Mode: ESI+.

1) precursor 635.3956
(147.0441 | 100) C9H7O2+
(123.0441 | 59) C7H7O2+
(165.0547 | 57) C9H9O3+
(201.1637 | 50) C15H21+
(187.1482 | 40) C14H19+
(119.0855 | 34) C9H11+
(175.1483 | 34) C13H19+
(95.0855 | 33) C7H11+
(435.3257 | 31) C30H43O2+
(189.1638 | 28) C14H21+
(107.0492 | 26) C7H7O+
(213.1635 | 23) C16H21+
(133.1012 | 23) C10H13+
(199.1482 | 22) C15H19+
-> Ion C39H55O7+, likely [M+H]+ of C39H54O7; structure open. RT 5.0 min.

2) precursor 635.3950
(147.0441 | 100) C9H7O2+
(89.0598 | 53)
(133.0860 | 44)
(165.0547 | 40) C9H9O3+
(205.1588 | 37) C14H21O+
(201.1637 | 35) C15H21+
(435.3258 | 24) C30H43O2+
(407.3313 | 22) C29H43O+
(117.0910 | 18) C6H13O2+
(95.0856 | 18) C7H11+
(187.1482 | 17) C14H19+
(119.0856 | 17) C9H11+
(102.0676 | 17)
(189.1639 | 16) C14H21+
-> Ion C39H55O7+, likely [M+H]+ of C39H54O7; structure open. Class: Prenol lipids. RT 5.3 min.

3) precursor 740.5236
(599.5037 | 100) C39H67O4+
(600.5071 | 56)
(81.0701 | 55) C6H9+
(306.2784 | 53) C20H36NO+
(95.0855 | 46) C7H11+
(109.1013 | 21) C8H13+
(93.0699 | 20) C7H9+
(337.2735 | 19) C21H37O3+
(123.1169 | 16) C9H15+
(89.0597 | 15)
(107.0855 | 12) C8H11+
(133.1013 | 12) C10H13+
(102.0676 | 11)
(79.0545 | 11) C6H7+
-> Level 3: PE 36:4 | C41H74NO8P | [M+H]+. RT 5.0 min.

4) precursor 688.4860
(131.0704 | 100) C6H11O3+
(117.0910 | 15) C6H13O2+
(115.0753 | 15) C6H11O2+
(103.0754 | 14) C5H11O2+
(189.1151 | 8)
(132.0753 | 6)
(575.5136 | 5)
(95.0864 | 5) C7H11+
(175.1354 | 5)
(102.0689 | 4)
(89.0607 | 4)
(577.5283 | 4)
(447.3546 | 4)
(97.0656 | 3)
-> Ion C33H70NO13+, likely [M+NH4]+ of C33H66O13; structure open. RT 4.8 min.
Structure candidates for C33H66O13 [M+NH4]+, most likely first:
- CC(O)COC(C)COC(C)COC(C)COC(C)COC(C)COC(C)COC(C)COC(C)COC(C)COC(C)C(=O)O (in silico): 0.12
- CC(O)COC(C)COC(C)COC(C)COC(C)COC(C)COC(C)COC(C)COC(C)COC(C)COCCC(=O)O: 0.06
- something else: 0.82

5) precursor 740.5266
(599.5033 | 100) C39H67O4+
(600.5063 | 46)
(95.0856 | 39) C7H11+
(81.0700 | 38) C6H9+
(437.1942 | 31)
(306.2784 | 27) C20H36NO+
(109.1012 | 19) C8H13+
(93.0699 | 14) C7H9+
(123.1183 | 12)
(601.5111 | 12)
(337.2741 | 12) C21H37O3+
(79.0551 | 11) C6H7+
(121.1025 | 11)
(438.2047 | 10)
-> [M+H]+ of PE 36:4, C41H74NO8P (rule-based lipid annotation). Sum composition; the individual chains are not resolved. RT 4.8 min.

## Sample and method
Species: Zea mays with Bacillus subtilis
Acquired on: Q-Exactive
Study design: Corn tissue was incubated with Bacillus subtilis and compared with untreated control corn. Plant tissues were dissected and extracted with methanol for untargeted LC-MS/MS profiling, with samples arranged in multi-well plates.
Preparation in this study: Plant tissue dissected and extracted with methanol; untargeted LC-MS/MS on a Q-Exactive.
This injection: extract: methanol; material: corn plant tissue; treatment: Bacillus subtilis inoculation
Title: Corn-Bacillus Interaction V
